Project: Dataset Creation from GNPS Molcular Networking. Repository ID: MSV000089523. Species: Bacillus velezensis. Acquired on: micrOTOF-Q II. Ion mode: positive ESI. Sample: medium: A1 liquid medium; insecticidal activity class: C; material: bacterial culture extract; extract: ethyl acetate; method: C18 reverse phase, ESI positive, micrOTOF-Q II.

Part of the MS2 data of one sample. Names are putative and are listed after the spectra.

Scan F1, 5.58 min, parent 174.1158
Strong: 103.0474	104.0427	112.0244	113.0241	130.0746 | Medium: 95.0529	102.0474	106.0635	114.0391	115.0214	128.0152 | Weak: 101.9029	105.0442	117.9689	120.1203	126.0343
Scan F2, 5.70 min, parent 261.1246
Strong: 107.0483 [C7H7O+ hydroxybenzyl] | Medium: 98.0559	136.0745 [C8H10NO+ tyrosine immonium]	261.1225 [C14H17N2O3+ (precursor)] | Weak: 91.0499 [C2H7N2O2+]	108.0557	113.0664	119.0523
Scan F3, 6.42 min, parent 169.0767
Strong: 115.0530 [C9H7+ loss of C2H2N2] | Medium: 116.0550	169.0750 | Weak: 140.0469 [C10H6N+ loss of CH3N]	141.0523
Scan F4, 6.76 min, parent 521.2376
Strong: 120.0789 [C8H10N+]	261.1224 [C14H17N2O3+] | Medium: 262.1248 | Weak: 121.0818	259.1131 [C19H15O+]
Scan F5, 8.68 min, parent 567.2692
Strong: 130.0632 [C9H8N+]	284.1380 [C16H18N3O2+] | Medium: 285.1388 | Weak: 131.0666
Scan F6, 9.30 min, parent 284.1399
Strong: 130.0637 [C9H8N+ indolylmethyl (quinolinium)] | Medium: 103.0505 [C3H7N2O2+]	131.0666	284.1370 [C16H18N3O2+ (precursor)] | Weak: 115.0534	266.1264
Scan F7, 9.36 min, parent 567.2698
Strong: 130.0636 [C9H8N+]	284.1381 [C16H18N3O2+] | Medium: 285.1406 | Weak: 131.0666	132.0781
Scan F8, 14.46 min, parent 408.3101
Strong: 337.2527 [C24H33O+ loss of H9NO3]	354.2773 [C24H36NO+ loss of 3 H2O] | Medium: 319.2391 [C24H31+ loss of H11NO4]	338.2559	355.2798	372.2858 [C24H38NO2+ loss of 2 H2O] | Weak: 105.0682 [C8H9+]	107.0846 [C8H11+]	110.0707	119.0818	320.2447
Scan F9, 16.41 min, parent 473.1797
Strong: 314.1269 [C20H16N3O+] | Medium: 315.1315	342.1206 [C21H16N3O2+]	439.2969 | Weak: 146.0583 [C9H8NO+]	316.1374	343.1240	393.2856
Scan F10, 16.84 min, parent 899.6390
Strong: 414.2997 [C26H40NO3+]	415.3020	432.3101 [C26H42NO4+]	433.3153	450.3173	451.3248	452.3231 [C22H46NO8+] | Medium: 339.2731	340.2710	416.3096	434.3123	436.2917	543.3253 | Weak: 264.1696	280.2026 [C20H26N+]	335.2331	341.2767	400.2771	437.3081	441.2203	453.2899	454.1180
Scan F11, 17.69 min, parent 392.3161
Strong: 356.2935 [C24H38NO+ loss of 2 H2O] | Medium: 105.0657	321.2542 [C24H33+ loss of H9NO3]	339.2688 [C24H35O+ loss of 2 H2O + NH3]	357.2953 | Weak: 100.0739 [C5H10NO+]	107.0857 [C8H11+]	109.0976	119.0862 [C9H11+]	322.2584	340.2682	358.3041
Scan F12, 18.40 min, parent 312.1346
Strong: 266.1281 [C16H16N3O+ loss of CH2O2] | Medium: 167.0622	267.1309	295.0583	312.1348 [C17H18N3O3+ (precursor)] | Weak: 140.0471 [C10H6N+]
Scan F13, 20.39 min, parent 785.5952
Strong: 357.2775 [C24H37O2+] | Medium: 358.2802	375.2867 [C24H39O3+] | Weak: 339.2657 [C24H35O+]	359.2884	376.2865	785.5883 [C48H81O8+ (precursor)]
Scan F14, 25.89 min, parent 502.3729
Strong: 359.2031 [C18H31O7+]	485.3421 [C27H49O7+ loss of NH3] | Medium: 121.0628 [C8H9O+]	291.2320	292.2374	360.2131	486.3501 | Weak: 91.0486	105.0720	107.0805	119.0812	133.0826	271.1498	335.2519	361.2077	459.3177
Scan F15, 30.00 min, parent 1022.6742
Strong: 1022.6694 [C52H92N7O13+ (precursor)] | Medium: 328.1855	338.2300	356.2394	441.2721	469.3253	685.4477 | Weak: 339.2315	342.2004	360.2100	395.2635	396.2527	442.2761	451.3133	452.3155	455.2852	470.3265	554.3889	564.3961	582.4064	686.4476	1004.6547 [C52H90N7O12+ loss of H2O]
Scan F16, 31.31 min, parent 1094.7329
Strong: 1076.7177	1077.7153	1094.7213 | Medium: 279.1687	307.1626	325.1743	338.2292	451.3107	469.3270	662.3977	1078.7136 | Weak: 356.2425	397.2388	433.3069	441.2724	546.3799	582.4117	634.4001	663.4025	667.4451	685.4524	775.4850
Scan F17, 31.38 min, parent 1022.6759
Strong: 1022.6707 [C52H92N7O13+ (precursor)] | Medium: 338.2305	356.2429	441.2755	469.3239	685.4444 | Weak: 296.1987	328.1886	329.1913	339.2329	342.1998	360.2108	395.2646	442.2775	451.3132	452.3149	455.2900	470.3336	554.3865	582.4146	686.4476	1004.6661 [C52H90N7O12+ loss of H2O]
Scan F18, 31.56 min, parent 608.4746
Strong: 309.2770 [C20H37O2+] | Medium: 310.2798	591.4399 [C32H63O9+ loss of NH3] | Weak: 608.4733 [C32H66NO9+ (precursor)]

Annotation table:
F1 (174.1158): No confident match or formula.
F2 (261.1246): cyclo(tyrosyl-prolyl), C14H16N2O3, [M+H]+, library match (level 2). SMILES O=C1C(Cc2ccc(O)cc2)N=C(O)C2CCCN12
F3 (169.0767): C11H9N2+; most likely C11H8N2 as [M+H]+. No structure assigned. Likely class: Indoles and derivatives.
Candidates for C11H8N2 [M+H]+, with the chance of each: Norharman, c1ccc2c(c1)[nH]c1cnccc12 0.06; Carboline, c1ccc2c(c1)[nH]c1ncccc12 0.05; not listed 0.89
F4 (521.2376): Ion formula C28H33N4O6+; adduct and structure open. Likely class: Carboxylic acids and derivatives.
F5 (567.2692): Ion formula C32H35N6O4+; adduct and structure open. Likely class: Carboxylic acids and derivatives.
F6 (284.1399): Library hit: cyclo(L-Trp-L-Pro); C16H17N3O2; [M+H]+; O=C1NC(Cc2c[nH]c3ccccc23)C(=O)N2CCCC12.
F7 (567.2698): Ion formula C32H35N6O4+; adduct and structure open.
F8 (408.3101): C24H42NO4+; most likely C24H41NO4 as [M+H]+. No structure assigned. Likely class: Steroids and steroid derivatives.
Candidates for C24H41NO4 [M+H]+, with the chance of each: CC(CCC(N)=O)C1CCC2C3C(O)CC4CC(O)CCC4(C)C3CC(O)C12C 0.20; CC(CCC(N)=O)C1CCC2C3C(O)C(O)C4CC(O)CCC4(C)C3CCC12C (in silico) 0.03; not listed 0.77
F9 (473.1797): C26H25N4O5+; most likely C26H24N4O5 as [M+H]+. No structure assigned.
F10 (899.6390): Ion formula C52H87N2O10+; adduct and structure open.
F11 (392.3161): C24H42NO3+; most likely C24H41NO3 as [M+H]+. No structure assigned.
Candidates for C24H41NO3 [M+H]+, with the chance of each: CC(CCC(N)=O)C1CCC2C3CCC4CC(O)CCC4(C)C3CC(O)C12C 0.24; CC(CCC(N)=O)C1CCC2C3C(O)CC4CC(O)CCC4(C)C3CCC12C 0.11; CC(CCC(N)=O)C1CCC2C3CC(O)C4CC(O)CCC4(C)C3CCC12C (in silico) 0.04; not listed 0.61
F12 (312.1346): C17H18N3O3+; most likely C17H17N3O3 as [M+H]+. No structure assigned.
Candidates for C17H17N3O3 [M+H]+, with the chance of each: CC(C)C(NC(=O)c1cc2c(cn1)[nH]c1ccccc12)C(=O)O 0.46; not listed 0.54
F13 (785.5952): Ion formula C48H81O8+; adduct and structure open.
Candidates for C24H40O4 [2M+H]+, with the chance of each: ChenoDeoxyCholic acid, CC(CCC(=O)O)C1CCC2C3C(O)CC4CC(O)CCC4(C)C3CCC12C 0.30; Hyodeoxycholic acid, CC(CCC(=O)O)C1CCC2C3CC(O)C4CC(O)CCC4(C)C3CCC12C 0.06; not listed 0.64
F14 (502.3729): C27H52NO7+; most likely C27H48O7 as [M+NH4]+. No structure assigned.
Candidates for C27H48O7 [M+NH4]+, with the chance of each: CCCCCCC(C)(C)c1ccc(OCCOCCOCCOCCOCCOCCO)cc1 0.16; CCCCCCCCCc1ccc(OCCOCCOCCOCCOCCOCCO)cc1 0.04; not listed 0.80
F15 (1022.6742): Surfactin B, CC(C)CCCCCCCCC1CC(=O)NC(CCC(=O)O)C(=O)NC(CC(C)C)C(=O)NC(CC(C)C)C(=O)NC(C(C)C)C(=O)NC(CC(=O)O)C(=O)NC(CC(C)C)C(=O)NC(CC(C)C)C(=O)O1 or a close isomer (C52H91N7O13, [M+H]+).
Candidates for C52H91N7O13 [M+H]+, with the chance of each: CCC(C)C1NC(=O)C(CC(C)C)NC(=O)C(CC(=O)O)NC(=O)C(C(C)C)NC(=O)C(CC(C)C)NC(=O)C(CC(C)C)NC(=O)C(CCC(=O)O)NC(=O)CC(CCCCCCCCC(C)C)OC1=O 0.09; Surfactin B, CC(C)CCCCCCCCC1CC(=O)NC(CCC(=O)O)C(=O)NC(CC(C)C)C(=O)NC(CC(C)C)C(=O)NC(C(C)C)C(=O)NC(CC(=O)O)C(=O)NC(CC(C)C)C(=O)NC(CC(C)C)C(=O)O1 0.07; Surfactin, CCCCCCCCCCCC1CC(=O)NC(CCC(=O)O)C(=O)NC(CC(C)C)C(=O)NC(CC(C)C)C(=O)NC(C(C)C)C(=O)NC(CC(=O)O)C(=O)NC(CC(C)C)C(=O)NC(CC(C)C)C(=O)O1 0.03; not listed 0.81
F16 (1094.7329): Unassigned.
F17 (1022.6759): Surfactin B, CC(C)CCCCCCCCC1CC(=O)NC(CCC(=O)O)C(=O)NC(CC(C)C)C(=O)NC(CC(C)C)C(=O)NC(C(C)C)C(=O)NC(CC(=O)O)C(=O)NC(CC(C)C)C(=O)NC(CC(C)C)C(=O)O1 or a close isomer (C52H91N7O13, [M+H]+).
Candidates for C52H91N7O13 [M+H]+, with the chance of each: CCC(C)C1NC(=O)C(CC(C)C)NC(=O)C(CC(=O)O)NC(=O)C(C(C)C)NC(=O)C(CC(C)C)NC(=O)C(CC(C)C)NC(=O)C(CCC(=O)O)NC(=O)CC(CCCCCCCCC(C)C)OC1=O 0.09; Surfactin B, CC(C)CCCCCCCCC1CC(=O)NC(CCC(=O)O)C(=O)NC(CC(C)C)C(=O)NC(CC(C)C)C(=O)NC(C(C)C)C(=O)NC(CC(=O)O)C(=O)NC(CC(C)C)C(=O)NC(CC(C)C)C(=O)O1 0.07; Surfactin, CCCCCCCCCCCC1CC(=O)NC(CCC(=O)O)C(=O)NC(CC(C)C)C(=O)NC(CC(C)C)C(=O)NC(C(C)C)C(=O)NC(CC(=O)O)C(=O)NC(CC(C)C)C(=O)NC(CC(C)C)C(=O)O1 0.03; not listed 0.81
F18 (608.4746): C32H66NO9+; most likely C32H62O9 as [M+NH4]+. No structure assigned.
Candidates for C32H62O9 [M+NH4]+, with the chance of each: CCCCCCCCC=CCCCCCCCC(=O)OCCOCCOCCOCCOCCOCCOCCO (in silico) 0.16; not listed 0.84
